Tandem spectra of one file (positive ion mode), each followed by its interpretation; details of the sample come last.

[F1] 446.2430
56.0491 ... 88 C3H6N+
61.0097 ... 137 C2H5S+
70.0646 ... 926 C4H8N+
71.0680 ... 44
84.0805 ... 149 C5H10N+
101.0701 ... 31
104.0535 ... 131 C4H10NS+
129.1023 ... 70 C6H13N2O+
130.0688 ... 69 C6H12NS+
130.0862 ... 60 C6H12NO2+
147.1131 ... 183 C6H15N2O2+
175.0902 ... 78 C7H15N2OS+
203.0846 ... 69 C8H15N2O2S+
215.1391 ... 54 C10H19N2O3+
226.1552 ... 108 C11H20N3O2+
244.1653 ... 999 C11H22N3O3+
245.1686 ... 141
315.2024 ... 88 C14H27N4O4+
446.2422 ... 216 precursor
Call: Ion C19H36N5O5S+, likely [M+H]+ of C19H35N5O5S; structure open. Likely class: Polypeptides. Estimated probability 0.99. tR 2.2 min.
Chance of each structure for C19H35N5O5S [M+H]+: CSCCC(N)C(=O)NC(C)C(=O)N1CCCC1C(=O)NC(CCCCN)C(=O)O (in silico) (23%); none of these (77%)

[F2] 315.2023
56.0492 ... 159 C3H6N+
61.0269 ... 159
68.0482 ... 138
70.0287 ... 198 C3H4NO+
70.0656 ... 999 C4H8N+
76.0196 ... 188
84.0437 ... 149 C4H6NO+
84.0795 ... 273
86.0961 ... 227 C5H12N+
101.1059 ... 124
103.0566 ... 131
105.0707 ... 163 C8H9+
110.0710 ... 244 C5H8N3+
114.9959 ... 124
116.0670 ... 106
129.1036 ... 117
130.0850 ... 184
136.0620 ... 120
141.1043 ... 142
152.0572 ... 128 C7H8N2O2+•
160.1145 ... 117
179.0811 ... 128
219.0360 ... 149
225.0161 ... 128
227.1586 ... 124
244.1656 ... 361 C11H22N3O3+ loss of C3H5NO
269.0436 ... 124
315.2026 ... 209 precursor
Call: Ion formula C14H27N4O4+; adduct and structure open. Estimated probability 0.96. tR 2.2 min.
Chance of each structure for C14H26N4O4 [M+H]+: Pro-Lys-Ala, CC(NC(=O)C(CCCCN)NC(=O)C1CCCN1)C(=O)O (14%); prolylalanyllysine, CC(NC(=O)C1CCCN1)C(=O)NC(CCCCN)C(=O)O (11%); Lys-Pro-Ala, CC(NC(=O)C1CCCN1C(=O)C(N)CCCCN)C(=O)O (5%); alanylprolyllysine, CC(N)C(=O)N1CCCC1C(=O)NC(CCCCN)C(=O)O (4%); none of these (66%)

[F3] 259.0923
56.0490 ... 56 C3H6N+
84.0439 ... 999 C4H6NO+
84.0803 ... 53 C5H10N+
85.0476 ... 48
86.0959 ... 219 C5H12N+
102.0553 ... 125 C4H8NO2+
130.0496 ... 364 C5H8NO3+
147.0765 ... 185 C5H11N2O3+
148.0603 ... 87 C5H10NO4+
167.0823 ... 52 C8H11N2O2+ loss of C2H4O4
Call: Ion formula C10H15N2O6+; adduct and structure open. Likely class: Carboxylic acids and derivatives. Estimated probability 1.00. tR 2.2 min.

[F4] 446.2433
56.0490 ... 72 C3H6N+
61.0098 ... 168 C2H5S+
70.0645 ... 834 C4H8N+
84.0799 ... 191 C5H10N+
104.0528 ... 148 C4H10NS+
129.1028 ... 90 C6H13N2O+
130.0690 ... 61 C6H12NS+
130.0868 ... 69 C6H12NO2+
147.1131 ... 119 C6H15N2O2+
175.0903 ... 138 C7H15N2OS+
203.0854 ... 49
215.1408 ... 31
226.1548 ... 102 C11H20N3O2+
244.1656 ... 999 C11H22N3O3+
245.1689 ... 115
315.2036 ... 55 C14H27N4O4+
446.2429 ... 165 precursor
Call: Ion C19H36N5O5S+, likely [M+H]+ of C19H35N5O5S; structure open. Likely class: Polypeptides. Estimated probability 0.99. tR 2.2 min.
Chance of each structure for C19H35N5O5S [M+H]+: CSCCC(N)C(=O)NC(C)C(=O)N1CCCC1C(=O)NC(CCCCN)C(=O)O (in silico) (23%); none of these (77%)

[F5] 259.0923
84.0439 ... 999 C4H6NO+
84.0809 ... 41 C5H10N+
85.0475 ... 36
86.0956 ... 141 C5H12N+
102.0548 ... 131 C4H8NO2+
130.0502 ... 435 C5H8NO3+
147.0773 ... 161 C5H11N2O3+
148.0608 ... 224 C5H10NO4+
Call: Ion formula C10H15N2O6+; adduct and structure open. Likely class: Carboxylic acids and derivatives. Estimated probability 1.00. tR 2.2 min.

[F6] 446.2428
56.0492 ... 102 C3H6N+
61.0102 ... 82 C2H5S+
70.0643 ... 862 C4H8N+
71.0679 ... 51
82.0649 ... 32
84.0801 ... 221 C5H10N+
101.1075 ... 43 C5H13N2+
104.0533 ... 125 C4H10NS+
129.1017 ... 173 C6H13N2O+
130.0688 ... 60 C6H12NS+
130.0855 ... 70 C6H12NO2+
147.1130 ... 145 C6H15N2O2+
169.0988 ... 43
175.0908 ... 161 C7H15N2OS+
203.0864 ... 57 C16H11+
226.1549 ... 126 C11H20N3O2+
244.1661 ... 999 C11H22N3O3+
245.1684 ... 110
315.2063 ... 99
446.2428 ... 240 precursor
Call: Ion C19H36N5O5S+, likely [M+H]+ of C19H35N5O5S; structure open. Likely class: Polypeptides. Estimated probability 0.99. tR 2.2 min.
Chance of each structure for C19H35N5O5S [M+H]+: CSCCC(N)C(=O)NC(C)C(=O)N1CCCC1C(=O)NC(CCCCN)C(=O)O (in silico) (23%); none of these (77%)

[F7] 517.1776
84.0438 ... 999 C4H6NO+
85.0272 ... 35
85.0480 ... 31
86.0960 ... 43 C5H12N+
102.0553 ... 114 C4H8NO2+
130.0505 ... 204 C5H8NO3+
148.0604 ... 127 C5H10NO4+
195.0760 ... 34
213.0869 ... 56 C9H13N2O4+
223.0691 ... 39
241.0811 ... 427 C10H13N2O5+
242.0844 ... 31
259.0928 ... 733 C10H15N2O6+
260.0966 ... 89
260.1615 ... 74 C11H22N3O4+
Call: Ion formula C20H29N4O12+; adduct and structure open. Likely class: Carboxylic acids and derivatives. Estimated probability 0.92. tR 2.2 min.

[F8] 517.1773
84.0438 ... 999 C4H6NO+
85.0472 ... 46
86.0958 ... 64 C5H12N+
102.0549 ... 143 C4H8NO2+
130.0506 ... 256 C5H8NO3+
147.0775 ... 39
148.0605 ... 156 C5H10NO4+
167.0810 ... 39
195.0769 ... 48 C9H11N2O3+
213.0875 ... 80 C9H13N2O4+
241.0822 ... 347 C10H13N2O5+
242.0853 ... 60
259.0922 ... 712 C10H15N2O6+
260.0959 ... 92
260.1609 ... 69 C11H22N3O4+
Call: Ion formula C20H29N4O12+; adduct and structure open. Likely class: Carboxylic acids and derivatives. Estimated probability 0.92. tR 2.2 min.

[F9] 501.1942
56.0480 ... 42
70.0651 ... 55 C4H8N+
83.0594 ... 70
84.0436 ... 999 C4H6NO+
85.0283 ... 51 C4H5O2+
87.0536 ... 44
99.0082 ... 58 C4H3O3+
101.0714 ... 544 C4H9N2O+
102.0563 ... 76
113.0344 ... 46 C4H5N2O2+
129.0666 ... 96 C5H9N2O2+
130.0497 ... 75 C5H8NO3+
133.0628 ... 146 C7H7N3+•
167.0820 ... 63 C8H11N2O2+
195.0775 ... 74 C9H11N2O3+
196.1068 ... 45
213.0878 ... 68
226.0827 ... 52 C9H12N3O4+
227.0657 ... 190 C9H11N2O5+
241.0826 ... 233
243.1103 ... 96
244.0934 ... 250 C9H14N3O5+
245.0944 ... 75
245.1129 ... 58 C10H17N2O5+
261.1194 ... 42 C9H17N4O5+
271.0658 ... 42 C8H15O10+
369.1391 ... 114 C15H21N4O7+
403.1225 ... 58
Call: Ion C19H29N6O10+, likely [M+H]+ of C19H28N6O10; structure open. Likely class: Polypeptides. Estimated probability 0.97. tR 2.3 min.
Chance of each structure for C19H28N6O10 [M+H]+: NC(=O)CCC(NC(=O)C(CCC(=O)O)NC(=O)C1CCC(=O)N1)C(=O)NC(CC(N)=O)C(=O)O (in silico) (22%); none of these (78%)

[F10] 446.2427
56.0486 ... 31
61.0102 ... 34
70.0643 ... 314 C4H8N+
84.0801 ... 83 C5H10N+
104.0527 ... 49 C4H10NS+
129.1029 ... 60 C6H13N2O+
130.0862 ... 37
147.1129 ... 105 C6H15N2O2+
175.0900 ... 94 C7H15N2OS+
203.0848 ... 36
226.1548 ... 84 C11H20N3O2+
244.1653 ... 999 C11H22N3O3+
245.1693 ... 91
315.2026 ... 43 C14H27N4O4+
446.2425 ... 125 precursor
Call: Ion C19H36N5O5S+, likely [M+H]+ of C19H35N5O5S; structure open. Likely class: Polypeptides. Estimated probability 0.99. tR 2.3 min.
Chance of each structure for C19H35N5O5S [M+H]+: CSCCC(N)C(=O)NC(C)C(=O)N1CCCC1C(=O)NC(CCCCN)C(=O)O (in silico) (23%); none of these (77%)

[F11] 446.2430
56.0489 ... 80 C3H6N+
61.0101 ... 67 C2H5S+
70.0643 ... 635 C4H8N+
84.0803 ... 157 C5H10N+
104.0530 ... 125 C4H10NS+
129.1028 ... 126 C6H13N2O+
130.0686 ... 58 C6H12NS+
130.0864 ... 70 C6H12NO2+
147.1132 ... 139 C6H15N2O2+
175.0899 ... 131 C7H15N2OS+
203.0854 ... 62
226.1561 ... 85 C11H20N3O2+
244.1656 ... 999 C11H22N3O3+
245.1686 ... 84
315.2029 ... 46 C14H27N4O4+
446.2433 ... 104 precursor
Call: Ion C19H36N5O5S+, likely [M+H]+ of C19H35N5O5S; structure open. Likely class: Polypeptides. Estimated probability 0.99. tR 2.3 min.
Chance of each structure for C19H35N5O5S [M+H]+: CSCCC(N)C(=O)NC(C)C(=O)N1CCCC1C(=O)NC(CCCCN)C(=O)O (in silico) (23%); none of these (77%)

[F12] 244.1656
55.0533 ... 122 C4H7+
57.0698 ... 86 C4H9+
70.0648 ... 999 C4H8N+
72.0801 ... 140 C4H10N+
77.0378 ... 71 C6H5+
81.0566 ... 69
84.0436 ... 66 C4H6NO+
84.0805 ... 450 C5H10N+
85.0465 ... 89
85.0664 ... 77
86.0950 ... 166
101.0695 ... 62
110.0717 ... 89 C5H8N3+
111.0923 ... 80 C6H11N2+
113.0347 ... 75 C4H5N2O2+
116.0701 ... 281 C5H10NO2+
129.1022 ... 301 C6H13N2O+
130.0637 ... 62
130.0888 ... 93
140.0855 ... 104
147.1130 ... 77 C6H15N2O2+ loss of C5H7NO
165.0694 ... 66
173.0901 ... 122
181.0618 ... 84
187.1075 ... 77 C8H15N2O3+ loss of C3H7N
195.1226 ... 64
197.0920 ... 66
209.1314 ... 115
Call: Ion formula C11H22N3O3+; adduct and structure open. Likely class: Carboxylic acids and derivatives. Possibly formed in the source. Estimated probability 0.99. tR 2.3 min.

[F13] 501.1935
56.0490 ... 50 C3H6N+
74.0068 ... 30
83.0593 ... 67
84.0442 ... 999 C4H6NO+
85.0476 ... 56
87.0555 ... 60 C3H7N2O+
101.0714 ... 479 C4H9N2O+
102.0546 ... 95 C4H8NO2+
116.0357 ... 34
129.0654 ... 54 C5H9N2O2+
133.0613 ... 187 C4H9N2O3+
139.0486 ... 30
167.0815 ... 91 C8H11N2O2+
181.0603 ... 39
198.0888 ... 39
213.0875 ... 79
227.0663 ... 119 C9H11N2O5+
241.0830 ... 206
242.0879 ... 34
243.1098 ... 161 C9H15N4O4+
244.0932 ... 294 C9H14N3O5+
258.1102 ... 74
261.1206 ... 57 C9H17N4O5+
338.0985 ... 37
369.1389 ... 99
Call: Ion C19H29N6O10+, likely [M+H]+ of C19H28N6O10; structure open. Likely class: Polypeptides. Estimated probability 0.97. tR 2.3 min.
Chance of each structure for C19H28N6O10 [M+H]+: NC(=O)CCC(NC(=O)C(CCC(=O)O)NC(=O)C1CCC(=O)N1)C(=O)NC(CC(N)=O)C(=O)O (in silico) (22%); none of these (78%)

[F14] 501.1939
70.0276 ... 52
84.0436 ... 999 C4H6NO+
88.0383 ... 35
99.0070 ... 32
101.0712 ... 466 C4H9N2O+
102.0568 ... 42
102.0733 ... 68
110.0719 ... 40
129.0632 ... 43
129.1040 ... 81
130.0506 ... 40 C5H8NO3+
133.0607 ... 154 C4H9N2O3+
139.0499 ... 32
195.0758 ... 59 C9H11N2O3+
209.0573 ... 45
213.0871 ... 108 C9H13N2O4+
226.0831 ... 55 C9H12N3O4+
227.0673 ... 117
229.0753 ... 34
241.0823 ... 145
243.1100 ... 41
244.0929 ... 167 C9H14N3O5+
244.1103 ... 37
245.0950 ... 32
258.1078 ... 66 C10H16N3O5+
261.1208 ... 46
369.1388 ... 47
403.1187 ... 32
Call: Ion C19H29N6O10+, likely [M+H]+ of C19H28N6O10; structure open. Likely class: Polypeptides. Estimated probability 0.96. tR 2.3 min.
Chance of each structure for C19H28N6O10 [M+H]+: NC(=O)CCC(NC(=O)C(CCC(=O)O)NC(=O)C1CCC(=O)N1)C(=O)NC(CC(N)=O)C(=O)O (in silico) (22%); none of these (78%)

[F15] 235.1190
55.0529 ... 33
70.0645 ... 343 C4H8N+
72.0819 ... 36
74.0597 ... 38
81.0441 ... 85 C4H5N2+
82.0527 ... 233
83.0592 ... 112
84.0818 ... 73
86.0965 ... 60
87.0989 ... 86
93.0444 ... 159 C5H5N2+
110.0716 ... 999 C5H8N3+
121.0401 ... 31 C6H5N2O+
136.0760 ... 33
138.0661 ... 73 C6H8N3O+ loss of C5H7NO
146.0606 ... 35
150.0552 ... 33
154.0730 ... 44
162.1046 ... 58
166.0599 ... 33
188.1276 ... 48
189.1123 ... 36
199.0723 ... 32
207.1236 ... 87 C10H15N4O+ loss of CO
217.1084 ... 48 C11H13N4O+ loss of H2O
235.1194 ... 805 precursor
Call: C11H14N4O2, [M+H]+: Cyclo(his-pro) or an isomer (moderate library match). O=C1NC(Cc2cnc[nH]2)C(=O)N2CCCC12. Class: Organic acids and derivatives > Carboxylic acids and derivatives. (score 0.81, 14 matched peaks). tR 2.3 min.

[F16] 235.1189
56.0489 ... 164 C3H6N+
60.0440 ... 67
70.0645 ... 422 C4H8N+
72.0799 ... 67
81.0451 ... 172 C4H5N2+
82.0517 ... 283
83.0589 ... 267
84.0436 ... 55
86.0959 ... 147
87.0994 ... 40
93.0444 ... 280 C5H5N2+
104.0533 ... 60
109.9410 ... 44
110.0713 ... 999 C5H8N3+
111.0725 ... 56
117.0581 ... 60
121.0408 ... 39
123.0576 ... 42
128.0497 ... 56
138.0684 ... 65
146.0610 ... 57
154.0730 ... 91
161.0333 ... 43
162.1023 ... 142 C9H12N3+ loss of C2H3NO2
166.0597 ... 183
191.1283 ... 39
207.1256 ... 81
235.1193 ... 951 precursor
Call: C11H14N4O2, [M+H]+: Cyclo(his-pro) or an isomer (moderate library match). O=C1NC(Cc2cnc[nH]2)C(=O)N2CCCC12. Belongs to Organic acids and derivatives / Carboxylic acids and derivatives. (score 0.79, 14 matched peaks). tR 2.3 min.

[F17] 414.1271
55.0544 ... 84 C4H7+
56.0492 ... 35
60.0439 ... 85 C2H6NO+
70.0280 ... 164 C3H4NO+
70.0643 ... 999 C4H8N+
72.0797 ... 559
73.0830 ... 39
82.0644 ... 94 C5H8N+
84.0438 ... 256 C4H6NO+
84.0796 ... 84
96.0811 ... 63 C6H10N+
102.0549 ... 184 C4H8NO2+
110.0712 ... 118 C5H8N3+
130.0505 ... 113 C5H8NO3+
141.1027 ... 970 C7H13N2O+
142.1044 ... 44
148.0608 ... 664 C5H10NO4+
159.1138 ... 364 C7H15N2O2+
169.0967 ... 419 C8H13N2O2+
170.0984 ... 71
185.0951 ... 34
187.1069 ... 261 C8H15N2O3+
215.1392 ... 683 C10H19N2O3+
239.0791 ... 162 C7H16N2O5P+
240.0819 ... 44
247.1295 ... 79 C10H19N2O5+
316.1501 ... 124 C13H22N3O6+ loss of H3PO4
317.1543 ... 80
Call: Ion C13H25N3O10P+, likely [M+H]+ of C13H24N3O10P; structure open. Likely class: Polypeptides. Estimated probability 0.98. tR 2.3 min.
Chance of each structure for C13H24N3O10P [M+H]+: CC(C)C(NC(=O)C(N)COP(=O)(O)O)C(=O)NC(CCC(=O)O)C(=O)O (in silico) (22%); none of these (78%)

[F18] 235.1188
56.0485 ... 125
60.0428 ... 53
66.0332 ... 47
70.0649 ... 405 C4H8N+
72.0803 ... 58
74.0236 ... 39
81.0442 ... 100 C4H5N2+
82.0515 ... 219
83.0602 ... 263 C4H7N2+
86.0954 ... 100
87.0989 ... 58
91.0551 ... 34
93.0444 ... 73 C5H5N2+
102.0557 ... 39
110.0715 ... 894 C5H8N3+
112.0869 ... 52
120.0557 ... 39
121.0385 ... 42
123.0552 ... 43 C6H7N2O+
137.0703 ... 72 C7H9N2O+ loss of C4H6N2O
138.0679 ... 64
162.1032 ... 147 C9H12N3+ loss of C2H3NO2
166.0611 ... 107 C7H8N3O2+ loss of C4H7N
188.1261 ... 70
207.1223 ... 133
217.1077 ... 106 C11H13N4O+ loss of H2O
218.0918 ... 52
235.1196 ... 999 precursor
Call: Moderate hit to Cyclo(his-pro), O=C1NC(Cc2cnc[nH]2)C(=O)N2CCCC12; C11H14N4O2 as [M+H]+. The formula is firmer than the structure. (Carboxylic acids and derivatives). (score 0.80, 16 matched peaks). tR 2.3 min.

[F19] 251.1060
55.0530 ... 39
56.0500 ... 116 C3H6N+
57.0327 ... 126 C3H5O+
60.0446 ... 81 C2H6NO+
70.0275 ... 76
70.0637 ... 153
74.0233 ... 47
74.0595 ... 999 C3H8NO+
84.0438 ... 72 C4H6NO+
84.0793 ... 189
85.9696 ... 37
86.0960 ... 102 C5H12N+
89.0422 ... 48
104.0539 ... 209 C4H10NS+
105.0551 ... 56
110.0713 ... 218
116.0699 ... 47
130.0480 ... 53
133.0314 ... 110 C5H9O2S+
150.0588 ... 427 C5H12NO2S+
157.0988 ... 75
165.0999 ... 49
181.9761 ... 41
187.0899 ... 82 C8H15N2OS+ loss of CH2O2 + H2O
190.0530 ... 176 C7H12NO3S+ loss of C2H7NO
193.0956 ... 77
205.0999 ... 42 C8H17N2O2S+ loss of CH2O2
235.1197 ... 41
Call: Formula C9H18N2O4S, ion [M+H]+. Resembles Thr-Met (CSCCC(NC(=O)C(N)C(C)O)C(=O)O) but not peak for peak; possibly an isomer. Compound class: Organic acids and derivatives / Carboxylic acids and derivatives. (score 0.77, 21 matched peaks). tR 2.3 min.

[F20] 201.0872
56.0488 ... 121 C3H6N+
84.0438 ... 999 C4H6NO+
85.0472 ... 36
90.0549 ... 300 C3H8NO2+
155.0815 ... 98 C7H11N2O2+ loss of CH2O2
Call: Ion formula C8H13N2O4+; adduct and structure open. Likely class: Carboxylic acids and derivatives. Estimated probability 1.00. tR 2.4 min.

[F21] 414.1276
70.0279 ... 59 C3H4NO+
70.0645 ... 847 C4H8N+
72.0799 ... 109 C4H10N+
84.0442 ... 53 C4H6NO+
96.0812 ... 35
102.0548 ... 47 C4H8NO2+
110.0712 ... 37
130.0505 ... 34
141.1022 ... 337 C7H13N2O+
142.1047 ... 35
148.0608 ... 153 C5H10NO4+
159.1124 ... 93 C7H15N2O2+
169.0974 ... 110 C8H13N2O2+
187.1078 ... 72 C8H15N2O3+
215.1390 ... 999 C10H19N2O3+
216.1413 ... 45
239.0783 ... 37
316.1498 ... 45 C13H22N3O6+ loss of H3PO4
Call: Ion C13H25N3O10P+, likely [M+H]+ of C13H24N3O10P; structure open. Likely class: Polypeptides. Estimated probability 0.98. tR 2.4 min.
Chance of each structure for C13H24N3O10P [M+H]+: CC(C)C(NC(=O)C(N)COP(=O)(O)O)C(=O)NC(CCC(=O)O)C(=O)O (in silico) (22%); none of these (78%)

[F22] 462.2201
60.0429 ... 165
70.0660 ... 148 C4H8N+
72.0799 ... 810 C4H10N+
84.0440 ... 788 C4H6NO+
84.0820 ... 62
86.0958 ... 101 C5H12N+
102.0545 ... 163 C4H8NO2+
114.0917 ... 117 C6H12NO+
129.0678 ... 95
130.0501 ... 433 C5H8NO3+
147.0772 ... 494 C5H11N2O3+
159.1130 ... 999 C7H15N2O2+
171.1134 ... 65 C8H15N2O2+
187.1080 ... 365 C8H15N2O3+
195.0749 ... 85
201.1229 ... 62 C9H17N2O3+
212.1052 ... 82
213.0891 ... 52
223.0704 ... 50
240.0956 ... 155
241.0822 ... 428 C10H13N2O5+
258.1087 ... 732 C10H16N3O5+
259.0960 ... 50 C15H15O4+
259.1118 ... 144
261.0987 ... 49
262.1031 ... 74 C9H16N3O6+
276.1203 ... 230 C10H18N3O6+
316.1482 ... 85
Call: Ion C18H32N5O9+, likely [M+H]+ of C18H31N5O9; structure open. Estimated probability 0.97. tR 2.4 min.
Chance of each structure for C18H31N5O9 [M+H]+: CC(C)C(NC(=O)C(N)CO)C(=O)NC(CCC(=O)O)C(=O)NC(CCC(N)=O)C(=O)O (in silico) (13%); none of these (87%)

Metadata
Sample origin: Pseudomonas aeruginosa
Acquired on: timsTOF Pro
Strain: isolate CH2860
Extract: methanol
Medium: LB medium
Material: bacterial cell pellet
Time: grown to OD600 about 2
Method: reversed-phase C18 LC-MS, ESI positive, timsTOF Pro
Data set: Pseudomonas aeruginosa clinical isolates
